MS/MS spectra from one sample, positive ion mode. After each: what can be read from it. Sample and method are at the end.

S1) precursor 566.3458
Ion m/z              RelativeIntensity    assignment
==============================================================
81.0680              156                  C6H9+
82.0618              45
85.0278              669                  C4H5O2+
85.1006              86                   C6H13+
86.0314              106
86.0948              164                  C5H12N+
91.0531              46                   C7H7+
93.0700              55                   C7H9+
95.0846              301                  C7H11+
98.9823              60                   H4O4P+
104.1058             83                   C5H14NO+
105.0449             45
107.0829             131
109.0991             57                   C8H13+
110.0599             132                  C6H8NO+
123.0802             114                  C8H11O+
123.1166             51                   C9H15+
125.0011             107
127.0776             45
128.0723             61
135.1169             48                   C10H15+
145.9909             55
159.0599             152
167.0726             50
181.0827             75                   C10H13O3+
184.0721             228
302.3456             51
310.3124             188
311.3113             58
341.3056             219
425.3268             999                  C25H45O5+
426.3266             280                  C21H49NO5P+
429.3154             49                   C24H45O6+
563.4000             114
564.3486             54
564.4132             76
Assignment: The ion is C27H53NO9P+. Likely class: Glycerophospholipids. It comes off at 201 s.

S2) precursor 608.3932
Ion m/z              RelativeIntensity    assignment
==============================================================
79.0535              65                   C6H7+
81.0695              78                   C6H9+
84.0789              44
85.1010              48
86.0956              419                  C5H12N+
95.0485              47
95.0862              66                   C7H11+
123.1165             72
124.9997             569
135.1174             52
184.0737             999
185.0802             77                   C9H13O4+
310.3192             58
425.3247             40                   C25H45O5+
465.3600             94
467.3699             74
606.3754             87
Assignment: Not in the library, but it fragments like LPC 20:1 or its isomer PC O-20:1 offset by +58.0055 = +C2H2O2. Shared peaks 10, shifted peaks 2. Formula C30H58NO9P, [M+H]+. The formula is firmer than the structure. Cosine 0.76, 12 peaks. It comes off at 211 s.

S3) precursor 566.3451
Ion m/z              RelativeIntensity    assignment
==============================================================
79.0506              46
81.0702              113                  C6H9+
82.0651              58                   C5H8N+
85.0281              486                  C4H5O2+
85.0985              65
86.0956              90                   C5H12N+
95.0845              85                   C7H11+
98.9818              61                   H4O4P+
109.1010             45                   C8H13+
119.0851             56                   C9H11+
121.0998             55                   C9H13+
124.9993             110
139.1181             49
155.0086             112                  C3H8O5P+
159.0641             119                  C7H11O4+
184.0737             264
200.0677             46
310.3115             54
341.3053             85
424.3250             40
425.3257             999                  C25H45O5+
426.3308             150
563.3519             51
563.4038             88
566.3472             192                  precursor
Assignment: The ion is C27H53NO9P+. Likely class: Glycerophospholipids. It comes off at 200 s.

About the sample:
The study covers: Mus musculus, Trypanosoma cruzi
Mass spectrometer: maXis
Dataset: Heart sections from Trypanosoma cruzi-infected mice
Keywords: Trypanosoma cruzi, Chagas disease, heart sections, cell culture, parasite, acute
